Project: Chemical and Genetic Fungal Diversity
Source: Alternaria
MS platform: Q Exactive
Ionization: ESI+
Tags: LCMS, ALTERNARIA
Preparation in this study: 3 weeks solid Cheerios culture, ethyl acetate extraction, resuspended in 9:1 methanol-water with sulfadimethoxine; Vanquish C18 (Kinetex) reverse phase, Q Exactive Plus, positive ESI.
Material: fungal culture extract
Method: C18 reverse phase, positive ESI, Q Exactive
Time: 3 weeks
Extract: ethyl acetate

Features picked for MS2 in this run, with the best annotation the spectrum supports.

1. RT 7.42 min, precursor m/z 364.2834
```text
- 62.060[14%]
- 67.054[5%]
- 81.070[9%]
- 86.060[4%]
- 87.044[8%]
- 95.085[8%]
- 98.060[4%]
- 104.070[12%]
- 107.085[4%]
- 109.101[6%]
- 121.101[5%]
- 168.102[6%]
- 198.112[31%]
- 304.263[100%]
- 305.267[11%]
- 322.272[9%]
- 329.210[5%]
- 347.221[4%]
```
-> Ion formula C22H38NO3+; adduct and structure open.
Candidates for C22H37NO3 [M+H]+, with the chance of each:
- 0.10 CCC=CCC=CCC=CCCCCCCCC(=O)NCCOC(C)=O (in silico)
- 0.90 none of these
Annotated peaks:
- 62.060 C2H8NO+
- 67.054 C5H7+
- 81.070 C6H9+
- 86.060 C4H8NO+
- 87.044 C4H7O2+
- 95.085 C7H11+
- 98.060 C5H8NO+
- 104.070 C4H10NO2+
- 107.085 C8H11+
- 109.101 C8H13+
- 168.102 C9H14NO2+
- 198.112 C10H16NO3+
- 304.263 C20H34NO+ (loss of C2H4O2)
- 322.272 C20H36NO2+ (loss of C2H2O)

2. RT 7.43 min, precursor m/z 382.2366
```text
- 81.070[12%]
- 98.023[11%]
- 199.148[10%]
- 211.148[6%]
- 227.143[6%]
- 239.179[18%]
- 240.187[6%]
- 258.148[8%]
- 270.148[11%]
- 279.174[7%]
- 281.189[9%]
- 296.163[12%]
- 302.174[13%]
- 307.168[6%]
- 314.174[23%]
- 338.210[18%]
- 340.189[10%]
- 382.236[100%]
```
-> Ion formula C24H32NO3+; adduct and structure open.
Annotated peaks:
- 81.070 C6H9+
- 98.023 C4H4NO2+
- 199.148 C15H19+
- 211.148 C16H19+
- 227.143 C16H19O+
- 239.179 C18H23+
- 240.187 C18H24+•
- 258.148 C16H20NO2+
- 270.148 C17H20NO2+
- 279.174 C20H23O+
- 281.189 C20H25O+
- 296.163 C19H22NO2+ (loss of C5H10O)
- 302.174 C18H24NO3+ (loss of C6H8)
- 307.168 C21H23O2+ (loss of C3H9NO)
- 314.174 C19H24NO3+ (loss of C5H8)
- 338.210 C22H28NO2+ (loss of C2H4O)
- 340.189 C21H26NO3+ (loss of C3H6)
- 382.236 C24H32NO3+ (precursor)

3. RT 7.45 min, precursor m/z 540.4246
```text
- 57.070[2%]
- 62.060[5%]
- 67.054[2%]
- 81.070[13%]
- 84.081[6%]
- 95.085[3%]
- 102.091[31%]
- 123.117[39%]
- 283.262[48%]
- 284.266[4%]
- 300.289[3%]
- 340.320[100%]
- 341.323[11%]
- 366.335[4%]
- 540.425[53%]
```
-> Ion formula C31H58NO6+; adduct and structure open. Class: Fatty Acyls.
Annotated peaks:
- 62.060 C2H8NO+
- 81.070 C6H9+
- 84.081 C5H10N+
- 102.091 C5H12NO+
- 123.117 C9H15+
- 283.262 C18H35O2+
- 340.320 C21H42NO2+
- 366.335 C23H44NO2+
- 540.425 C31H58NO6+ (precursor)

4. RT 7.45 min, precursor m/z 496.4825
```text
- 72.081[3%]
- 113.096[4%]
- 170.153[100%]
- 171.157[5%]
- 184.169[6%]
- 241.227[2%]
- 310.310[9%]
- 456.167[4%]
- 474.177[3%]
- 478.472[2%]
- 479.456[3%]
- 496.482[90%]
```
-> Ion C30H62N3O2+, likely [M+H]+ of C30H61N3O2; structure open. Class: Fatty Acyls.
Candidates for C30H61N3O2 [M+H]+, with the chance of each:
- 0.11 CCCCCCCCCCCCCCCC(=O)NCCCCNCCCNC(=O)CCCCCC (in silico)
- 0.89 none of these
Annotated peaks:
- 113.096 C7H13O+
- 170.153 C10H20NO+
- 184.169 C11H22NO+
- 310.310 C20H40NO+
- 496.482 C30H62N3O2+ (precursor)

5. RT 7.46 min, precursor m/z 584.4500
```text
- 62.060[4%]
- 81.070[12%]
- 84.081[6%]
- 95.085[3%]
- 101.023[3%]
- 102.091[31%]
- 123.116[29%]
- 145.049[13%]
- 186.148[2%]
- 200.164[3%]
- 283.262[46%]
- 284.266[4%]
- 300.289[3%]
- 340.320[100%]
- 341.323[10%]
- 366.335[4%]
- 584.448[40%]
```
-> Ion C33H62NO7+, likely [M+H]+ of C33H61NO7; structure open. Class: Fatty Acyls.
Candidates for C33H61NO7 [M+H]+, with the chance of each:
- 0.19 CCCCCCCCCCCCCCCC(=O)OCCN1C(C)(C)CC(OC(=O)CCC(=O)OCCO)CC1(C)C (in silico)
- 0.81 none of these
Annotated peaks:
- 81.070 C6H9+
- 84.081 C5H10N+
- 102.091 C5H12NO+
- 123.116 C9H15+
- 145.049 C6H9O4+
- 283.262 C18H35O2+
- 340.320 C21H42NO2+
- 584.448 C33H62NO7+ (precursor)

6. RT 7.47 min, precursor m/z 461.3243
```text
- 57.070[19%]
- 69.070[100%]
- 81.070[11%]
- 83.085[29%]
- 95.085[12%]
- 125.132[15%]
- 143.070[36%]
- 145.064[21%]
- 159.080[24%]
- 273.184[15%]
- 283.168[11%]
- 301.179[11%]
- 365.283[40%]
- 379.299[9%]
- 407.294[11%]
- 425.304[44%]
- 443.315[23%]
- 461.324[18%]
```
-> Ion formula C28H45O5+; adduct and structure open.
Annotated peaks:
- 57.070 C4H9+
- 69.070 C5H9+
- 81.070 C6H9+
- 83.085 C6H11+
- 95.085 C7H11+
- 125.132 C9H17+
- 143.070 C7H11O3+
- 145.064 C10H9O+
- 159.080 C11H11O+
- 273.184 C18H25O2+
- 301.179 C19H25O3+
- 365.283 C26H37O+ (loss of C2H8O4)
- 379.299 C27H39O+ (loss of CH6O4)
- 407.294 C28H39O2+ (loss of 3 H2O)
- 425.304 C28H41O3+ (loss of 2 H2O)
- 443.315 C28H43O4+ (loss of H2O)
- 461.324 C28H45O5+ (precursor)

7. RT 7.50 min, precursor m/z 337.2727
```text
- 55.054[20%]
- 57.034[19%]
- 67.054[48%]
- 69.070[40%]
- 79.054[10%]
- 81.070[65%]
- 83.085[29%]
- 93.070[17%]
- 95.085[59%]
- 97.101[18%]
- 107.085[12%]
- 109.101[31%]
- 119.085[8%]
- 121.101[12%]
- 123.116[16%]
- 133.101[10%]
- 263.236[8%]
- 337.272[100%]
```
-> Ion formula C21H37O3+; adduct and structure open.
Annotated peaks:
- 55.054 C4H7+
- 57.034 C3H5O+
- 67.054 C5H7+
- 69.070 C5H9+
- 79.054 C6H7+
- 81.070 C6H9+
- 83.085 C6H11+
- 93.070 C7H9+
- 95.085 C7H11+
- 97.101 C7H13+
- 107.085 C8H11+
- 109.101 C8H13+
- 119.085 C9H11+
- 123.116 C9H15+
- 133.101 C10H13+
- 263.236 C18H31O+ (loss of C3H6O2)
- 337.272 C21H37O3+ (precursor)

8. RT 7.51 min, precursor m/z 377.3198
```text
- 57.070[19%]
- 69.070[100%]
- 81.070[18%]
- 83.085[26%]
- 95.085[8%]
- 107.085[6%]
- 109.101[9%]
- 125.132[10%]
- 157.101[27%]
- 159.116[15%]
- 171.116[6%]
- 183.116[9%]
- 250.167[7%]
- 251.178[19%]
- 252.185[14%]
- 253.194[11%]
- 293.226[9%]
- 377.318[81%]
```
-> Ion formula C28H41+; adduct and structure open. Class: Steroids and steroid derivatives.
Annotated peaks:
- 57.070 C4H9+
- 69.070 C5H9+
- 81.070 C6H9+
- 83.085 C6H11+
- 95.085 C7H11+
- 107.085 C8H11+
- 109.101 C8H13+
- 125.132 C9H17+
- 157.101 C12H13+
- 159.116 C12H15+
- 171.116 C13H15+
- 183.116 C14H15+
- 251.178 C19H23+
- 253.194 C19H25+
- 293.226 C22H29+ (loss of C6H12)
- 377.318 C28H41+ (precursor)

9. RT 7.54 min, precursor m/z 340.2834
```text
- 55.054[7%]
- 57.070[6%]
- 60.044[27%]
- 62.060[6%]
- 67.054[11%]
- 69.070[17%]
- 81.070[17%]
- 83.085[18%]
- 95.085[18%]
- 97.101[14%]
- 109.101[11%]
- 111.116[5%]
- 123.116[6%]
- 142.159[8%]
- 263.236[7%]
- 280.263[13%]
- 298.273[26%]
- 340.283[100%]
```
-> Ion formula C20H38NO3+; adduct and structure open.
Annotated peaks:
- 55.054 C4H7+
- 57.070 C4H9+
- 60.044 C2H6NO+
- 62.060 C2H8NO+
- 67.054 C5H7+
- 69.070 C5H9+
- 81.070 C6H9+
- 83.085 C6H11+
- 95.085 C7H11+
- 97.101 C7H13+
- 109.101 C8H13+
- 111.116 C8H15+
- 123.116 C9H15+
- 142.159 C9H20N+
- 263.236 C18H31O+ (loss of C2H7NO2)
- 280.263 C18H34NO+ (loss of C2H4O2)
- 298.273 C18H36NO2+ (loss of C2H2O)
- 340.283 C20H38NO3+ (precursor)

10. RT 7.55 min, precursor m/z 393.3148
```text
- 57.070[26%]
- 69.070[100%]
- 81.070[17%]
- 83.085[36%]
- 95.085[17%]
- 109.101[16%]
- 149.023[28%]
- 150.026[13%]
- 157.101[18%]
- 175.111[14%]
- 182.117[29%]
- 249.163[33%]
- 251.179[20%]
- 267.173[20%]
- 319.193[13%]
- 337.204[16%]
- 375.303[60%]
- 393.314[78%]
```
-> Ion formula C28H41O+; adduct and structure open. Class: Steroids and steroid derivatives.
Annotated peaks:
- 57.070 C4H9+
- 69.070 C5H9+
- 81.070 C6H9+
- 83.085 C6H11+
- 95.085 C7H11+
- 109.101 C8H13+
- 157.101 C12H13+
- 175.111 C12H15O+
- 249.163 C19H21+
- 251.179 C19H23+
- 267.173 C19H23O+
- 375.303 C28H39+ (loss of H2O)
- 393.314 C28H41O+ (precursor)

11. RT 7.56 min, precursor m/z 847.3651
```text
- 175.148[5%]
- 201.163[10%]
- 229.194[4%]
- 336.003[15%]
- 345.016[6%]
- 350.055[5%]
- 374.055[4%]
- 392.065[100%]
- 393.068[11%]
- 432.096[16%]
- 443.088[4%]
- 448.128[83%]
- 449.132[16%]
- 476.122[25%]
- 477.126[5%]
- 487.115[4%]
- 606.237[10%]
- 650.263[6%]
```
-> No confident match or formula.

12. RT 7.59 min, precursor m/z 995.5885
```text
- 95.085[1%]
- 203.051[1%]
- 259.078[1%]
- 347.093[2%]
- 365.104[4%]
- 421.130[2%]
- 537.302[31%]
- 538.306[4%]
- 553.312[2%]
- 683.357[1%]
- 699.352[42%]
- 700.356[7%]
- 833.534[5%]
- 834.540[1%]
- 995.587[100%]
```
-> Not annotated.

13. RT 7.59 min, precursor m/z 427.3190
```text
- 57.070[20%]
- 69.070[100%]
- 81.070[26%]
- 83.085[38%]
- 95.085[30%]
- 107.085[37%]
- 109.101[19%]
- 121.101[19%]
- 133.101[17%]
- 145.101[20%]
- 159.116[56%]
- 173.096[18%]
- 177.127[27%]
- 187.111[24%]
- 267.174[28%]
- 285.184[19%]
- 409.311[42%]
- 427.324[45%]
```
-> Ion formula C28H43O3+; adduct and structure open.
Annotated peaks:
- 57.070 C4H9+
- 69.070 C5H9+
- 81.070 C6H9+
- 83.085 C6H11+
- 95.085 C7H11+
- 107.085 C8H11+
- 109.101 C8H13+
- 133.101 C10H13+
- 145.101 C11H13+
- 159.116 C12H15+
- 173.096 C12H13O+
- 177.127 C12H17O+
- 187.111 C13H15O+
- 267.174 C19H23O+
- 285.184 C19H25O2+
- 427.324 C28H43O3+ (precursor)

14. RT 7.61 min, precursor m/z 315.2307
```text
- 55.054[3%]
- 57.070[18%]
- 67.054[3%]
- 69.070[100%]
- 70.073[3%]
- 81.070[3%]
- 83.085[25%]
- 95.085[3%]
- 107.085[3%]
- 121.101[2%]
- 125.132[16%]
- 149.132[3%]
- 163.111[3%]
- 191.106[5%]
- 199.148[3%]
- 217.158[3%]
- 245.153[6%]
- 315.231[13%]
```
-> Ion formula C21H31O2+; adduct and structure open.
Annotated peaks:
- 57.070 C4H9+
- 69.070 C5H9+
- 83.085 C6H11+
- 125.132 C9H17+
- 191.106 C12H15O2+
- 245.153 C16H21O2+ (loss of C5H10)
- 315.231 C21H31O2+ (precursor)

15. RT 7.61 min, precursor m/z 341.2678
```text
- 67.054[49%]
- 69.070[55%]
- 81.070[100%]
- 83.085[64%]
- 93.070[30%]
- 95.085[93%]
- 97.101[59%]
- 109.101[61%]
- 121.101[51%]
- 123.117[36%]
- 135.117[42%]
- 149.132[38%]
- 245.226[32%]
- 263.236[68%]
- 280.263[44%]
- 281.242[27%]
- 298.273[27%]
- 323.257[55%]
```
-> Ion C20H37O4+, likely [M+H]+ of C20H36O4; structure open.
Annotated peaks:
- 67.054 C5H7+
- 69.070 C5H9+
- 81.070 C6H9+
- 83.085 C6H11+
- 93.070 C7H9+
- 95.085 C7H11+
- 97.101 C7H13+
- 109.101 C8H13+
- 123.117 C9H15+
- 135.117 C10H15+
- 149.132 C11H17+
- 245.226 C18H29+ (loss of C2H8O4)
- 263.236 C18H31O+ (loss of C2H6O3)
- 323.257 C20H35O3+ (loss of H2O)

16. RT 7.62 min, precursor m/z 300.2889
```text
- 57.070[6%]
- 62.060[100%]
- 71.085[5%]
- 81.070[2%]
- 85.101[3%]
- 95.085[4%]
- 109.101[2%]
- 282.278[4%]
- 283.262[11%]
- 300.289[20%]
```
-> Level 2: Palmitoylethanolamide | C18H37NO2 | [M+H]+ | CCCCCCCCCCCCCCCC(=O)NCCO In shorthand, NAE 16:0. The spectrum does not place double bonds or branches. (Carboximidic acids and derivatives).
Annotated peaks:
- 57.070 C4H9+
- 62.060 C2H8NO+
- 71.085 C5H11+
- 81.070 C6H9+
- 85.101 C6H13+
- 95.085 C7H11+
- 109.101 C8H13+
- 282.278 C18H36NO+ (loss of H2O)
- 283.262 C18H35O2+ (loss of NH3)
- 300.289 C18H38NO2+ (precursor)

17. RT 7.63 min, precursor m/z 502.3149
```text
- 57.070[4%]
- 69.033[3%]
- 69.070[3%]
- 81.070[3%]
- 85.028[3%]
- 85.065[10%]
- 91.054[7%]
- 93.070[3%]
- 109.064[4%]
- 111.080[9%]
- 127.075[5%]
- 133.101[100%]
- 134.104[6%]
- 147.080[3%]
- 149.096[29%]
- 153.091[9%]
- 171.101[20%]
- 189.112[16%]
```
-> C29H40O6, [M+NH4]+: CCCc1ccc(C2OC(C(O)CO)C3OC(c4ccc(CCC)cc4)OC(CCC)C3O2)cc1 or an isomer (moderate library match). Class: Benzenoids / Benzene and substituted derivatives.
Annotated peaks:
- 85.065 C5H9O+
- 91.054 C7H7+
- 109.064 C7H9O+
- 133.101 C10H13+
- 147.080 C10H11O+
- 149.096 C10H13O+
- 153.091 C9H13O2+
- 171.101 C9H15O3+
- 189.112 C9H17O4+

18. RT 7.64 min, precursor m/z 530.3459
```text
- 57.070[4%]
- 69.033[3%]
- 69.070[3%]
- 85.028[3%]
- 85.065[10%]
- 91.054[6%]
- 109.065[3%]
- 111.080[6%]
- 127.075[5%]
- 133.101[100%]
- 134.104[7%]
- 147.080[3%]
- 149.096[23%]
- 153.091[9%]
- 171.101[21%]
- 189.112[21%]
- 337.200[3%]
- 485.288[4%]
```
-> Ion formula C31H48NO6+; adduct and structure open. Class: Benzene and substituted derivatives.
Annotated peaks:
- 57.070 C4H9+
- 85.065 C5H9O+
- 91.054 C7H7+
- 111.080 C7H11O+
- 127.075 C7H11O2+
- 133.101 C10H13+
- 149.096 C10H13O+
- 153.091 C9H13O2+
- 171.101 C9H15O3+
- 189.112 C9H17O4+

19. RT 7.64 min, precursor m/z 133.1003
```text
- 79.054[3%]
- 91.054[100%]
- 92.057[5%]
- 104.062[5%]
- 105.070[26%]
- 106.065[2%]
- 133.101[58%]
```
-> Ion formula C10H13+; adduct and structure open. Possibly formed in the source.
Annotated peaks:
- 91.054 C7H7+ (loss of C3H6)
- 105.070 C8H9+ (loss of C2H4)
- 133.101 C10H13+ (precursor)

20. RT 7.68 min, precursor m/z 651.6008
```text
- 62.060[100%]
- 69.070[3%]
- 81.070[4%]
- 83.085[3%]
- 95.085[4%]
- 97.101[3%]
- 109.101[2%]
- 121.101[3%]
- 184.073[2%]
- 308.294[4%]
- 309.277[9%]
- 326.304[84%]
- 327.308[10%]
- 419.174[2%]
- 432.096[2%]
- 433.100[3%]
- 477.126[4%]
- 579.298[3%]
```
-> Ion formula C40H79N2O4+; adduct and structure open. Class: Organonitrogen compounds.
Annotated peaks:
- 62.060 C2H8NO+
- 309.277 C20H37O2+
- 326.304 C20H40NO2+

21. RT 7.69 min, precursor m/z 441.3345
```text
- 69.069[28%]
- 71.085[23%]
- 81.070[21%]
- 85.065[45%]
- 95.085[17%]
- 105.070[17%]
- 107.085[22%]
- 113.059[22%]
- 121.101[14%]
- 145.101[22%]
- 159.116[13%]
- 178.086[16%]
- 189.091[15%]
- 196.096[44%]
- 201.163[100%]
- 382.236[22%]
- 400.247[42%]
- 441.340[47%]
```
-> Ion formula C29H45O3+; adduct and structure open.
Annotated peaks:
- 69.069 C5H9+
- 71.085 C5H11+
- 81.070 C6H9+
- 85.065 C5H9O+
- 95.085 C7H11+
- 105.070 C8H9+
- 107.085 C8H11+
- 113.059 C6H9O2+
- 145.101 C11H13+
- 159.116 C12H15+
- 189.091 C12H13O2+
- 201.163 C15H21+
- 441.340 C29H45O3+ (precursor)

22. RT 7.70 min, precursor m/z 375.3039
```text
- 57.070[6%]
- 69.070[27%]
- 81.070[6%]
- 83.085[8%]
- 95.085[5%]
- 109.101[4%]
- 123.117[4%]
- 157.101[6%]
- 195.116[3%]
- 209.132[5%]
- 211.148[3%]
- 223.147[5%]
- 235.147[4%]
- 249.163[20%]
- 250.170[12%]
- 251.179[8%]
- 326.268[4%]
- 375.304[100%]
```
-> Ion formula C28H39+; adduct and structure open.
Annotated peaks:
- 57.070 C4H9+
- 69.070 C5H9+
- 81.070 C6H9+
- 83.085 C6H11+
- 95.085 C7H11+
- 109.101 C8H13+
- 123.117 C9H15+
- 157.101 C12H13+
- 195.116 C15H15+
- 209.132 C16H17+
- 211.148 C16H19+
- 223.147 C17H19+
- 235.147 C18H19+
- 249.163 C19H21+
- 250.170 C19H22+•
- 251.179 C19H23+
- 375.304 C28H39+ (precursor)

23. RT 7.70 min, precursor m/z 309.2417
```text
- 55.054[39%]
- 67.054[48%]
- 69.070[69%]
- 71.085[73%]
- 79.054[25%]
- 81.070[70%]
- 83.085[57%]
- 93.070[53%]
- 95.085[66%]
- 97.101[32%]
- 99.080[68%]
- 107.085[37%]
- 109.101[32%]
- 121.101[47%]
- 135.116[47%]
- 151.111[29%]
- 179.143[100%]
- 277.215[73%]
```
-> Ion formula C19H33O3+; adduct and structure open. Class: Fatty Acyls.
Annotated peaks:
- 55.054 C4H7+
- 67.054 C5H7+
- 69.070 C5H9+
- 71.085 C5H11+
- 79.054 C6H7+
- 81.070 C6H9+
- 83.085 C6H11+
- 93.070 C7H9+
- 95.085 C7H11+
- 97.101 C7H13+
- 99.080 C6H11O+
- 107.085 C8H11+
- 109.101 C8H13+
- 135.116 C10H15+
- 151.111 C10H15O+
- 179.143 C12H19O+
- 277.215 C18H29O2+ (loss of CH4O)

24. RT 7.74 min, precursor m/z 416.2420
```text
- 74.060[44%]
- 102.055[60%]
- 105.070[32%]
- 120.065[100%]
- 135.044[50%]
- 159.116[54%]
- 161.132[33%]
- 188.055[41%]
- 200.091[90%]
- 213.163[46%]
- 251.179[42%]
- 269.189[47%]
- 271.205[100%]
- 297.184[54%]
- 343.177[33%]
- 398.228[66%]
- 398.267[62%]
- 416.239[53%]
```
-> Not annotated.

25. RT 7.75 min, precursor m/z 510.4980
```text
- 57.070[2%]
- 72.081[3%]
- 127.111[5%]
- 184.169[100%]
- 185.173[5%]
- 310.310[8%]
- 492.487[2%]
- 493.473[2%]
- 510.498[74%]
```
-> Ion C31H64N3O2+, likely [M+H]+ of C31H63N3O2; structure open. Class: Fatty Acyls.
Candidates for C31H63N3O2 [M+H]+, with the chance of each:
- 0.20 CCCCCCCCCCCCCCCC(=O)NCCCCNCCCNC(=O)CCCCCCC (in silico)
- 0.80 none of these
Annotated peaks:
- 127.111 C8H15O+
- 184.169 C11H22NO+
- 310.310 C20H40NO+
- 510.498 C31H64N3O2+ (precursor)

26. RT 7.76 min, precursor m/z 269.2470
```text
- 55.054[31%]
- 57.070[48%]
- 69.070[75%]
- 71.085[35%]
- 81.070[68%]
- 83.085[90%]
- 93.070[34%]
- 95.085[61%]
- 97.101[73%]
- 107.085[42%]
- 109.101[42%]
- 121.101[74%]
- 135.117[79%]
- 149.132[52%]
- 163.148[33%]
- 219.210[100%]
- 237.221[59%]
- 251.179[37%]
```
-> Ion formula C17H33O2+; adduct and structure open. Class: Fatty Acyls.
Candidates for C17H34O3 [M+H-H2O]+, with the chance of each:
- 0.07 methyl 7-hydroxyhexadecanoate, CCCCCCCCCC(O)CCCCCC(=O)OC
- 0.07 methyl 10-hydroxyhexadecanoate, CCCCCCC(O)CCCCCCCCC(=O)OC
- 0.06 methyl 8-hydroxyhexadecanoate, CCCCCCCCC(O)CCCCCCC(=O)OC
- 0.05 methyl 6-hydroxyhexadecanoate, CCCCCCCCCCC(O)CCCCC(=O)OC
- 0.03 methyl 9-hydroxyhexadecanoate, CCCCCCCC(O)CCCCCCCC(=O)OC
- 0.72 none of these
Annotated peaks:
- 55.054 C4H7+
- 57.070 C4H9+
- 69.070 C5H9+
- 71.085 C5H11+
- 81.070 C6H9+
- 83.085 C6H11+
- 93.070 C7H9+
- 95.085 C7H11+
- 97.101 C7H13+
- 107.085 C8H11+
- 109.101 C8H13+
- 135.117 C10H15+
- 219.210 C16H27+ (loss of CH6O2)
- 237.221 C16H29O+ (loss of CH4O)

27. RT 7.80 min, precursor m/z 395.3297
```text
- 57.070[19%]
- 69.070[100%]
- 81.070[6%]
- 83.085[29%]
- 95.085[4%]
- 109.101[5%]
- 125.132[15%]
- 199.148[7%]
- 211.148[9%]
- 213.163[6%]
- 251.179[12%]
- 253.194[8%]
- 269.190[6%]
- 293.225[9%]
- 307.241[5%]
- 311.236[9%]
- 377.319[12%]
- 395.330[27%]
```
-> Ion formula C28H43O+; adduct and structure open. Class: Steroids and steroid derivatives.
Annotated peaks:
- 57.070 C4H9+
- 69.070 C5H9+
- 81.070 C6H9+
- 83.085 C6H11+
- 95.085 C7H11+
- 109.101 C8H13+
- 125.132 C9H17+
- 199.148 C15H19+
- 211.148 C16H19+
- 213.163 C16H21+
- 251.179 C19H23+
- 253.194 C19H25+
- 269.190 C19H25O+
- 293.225 C22H29+
- 307.241 C23H31+ (loss of C5H12O)
- 311.236 C22H31O+ (loss of C6H12)
- 377.319 C28H41+ (loss of H2O)
- 395.330 C28H43O+ (precursor)

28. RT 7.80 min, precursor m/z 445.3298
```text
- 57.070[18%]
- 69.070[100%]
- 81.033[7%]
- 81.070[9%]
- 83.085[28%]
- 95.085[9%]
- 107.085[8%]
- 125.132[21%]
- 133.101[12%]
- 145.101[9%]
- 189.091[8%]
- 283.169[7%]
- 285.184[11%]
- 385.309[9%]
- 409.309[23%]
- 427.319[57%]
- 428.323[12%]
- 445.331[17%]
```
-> Ion C28H45O4+, likely [M+H]+ of C28H44O4; structure open.
Candidates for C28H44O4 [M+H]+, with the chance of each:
- 0.33 3beta,5alpha,9alpha-trihydroxyergosta-7,22-dien-6-one, CC(C)C(C)C=CC(C)C1CCC2C3=CC(=O)C4(O)CC(O)CCC4(C)C3(O)CCC21C
- 0.08 CC(C)C(C)C=CC(C)C1CCC2C3(CCC12C)CC(=O)C1(O)CC(O)CCC1(C)C3=O
- 0.07 CC(C)C(C)C=CC(C)C1CCC2C1(C)CCC1C23OOC2(C=C3O)CC(O)CCC12C
- 0.03 5,9-Epidioxy-3-hydroxyergost-7-en-6-one, CC(C)C(C)CCC(C)C1CCC2C3=CC(=O)C45CC(O)CCC4(C)C3(CCC21C)OO5
- 0.49 none of these
Annotated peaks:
- 57.070 C4H9+
- 69.070 C5H9+
- 81.033 C5H5O+
- 81.070 C6H9+
- 83.085 C6H11+
- 95.085 C7H11+
- 107.085 C8H11+
- 125.132 C9H17+
- 133.101 C10H13+
- 145.101 C11H13+
- 189.091 C12H13O2+
- 285.184 C19H25O2+
- 385.309 C26H41O2+ (loss of C2H4O2)
- 409.309 C28H41O2+ (loss of 2 H2O)
- 427.319 C28H43O3+ (loss of H2O)
- 445.331 C28H45O4+ (precursor)

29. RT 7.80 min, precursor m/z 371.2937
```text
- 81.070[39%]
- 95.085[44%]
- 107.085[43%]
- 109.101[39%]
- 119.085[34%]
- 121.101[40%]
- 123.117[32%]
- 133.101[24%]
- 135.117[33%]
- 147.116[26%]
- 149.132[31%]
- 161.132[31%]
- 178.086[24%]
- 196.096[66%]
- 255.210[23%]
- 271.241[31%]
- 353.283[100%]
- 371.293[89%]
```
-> Ion formula C25H39O2+; adduct and structure open.
Annotated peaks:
- 81.070 C6H9+
- 95.085 C7H11+
- 107.085 C8H11+
- 109.101 C8H13+
- 119.085 C9H11+
- 123.117 C9H15+
- 133.101 C10H13+
- 135.117 C10H15+
- 147.116 C11H15+
- 149.132 C11H17+
- 161.132 C12H17+
- 255.210 C19H27+
- 271.241 C20H31+
- 353.283 C25H37O+ (loss of H2O)
- 371.293 C25H39O2+ (precursor)
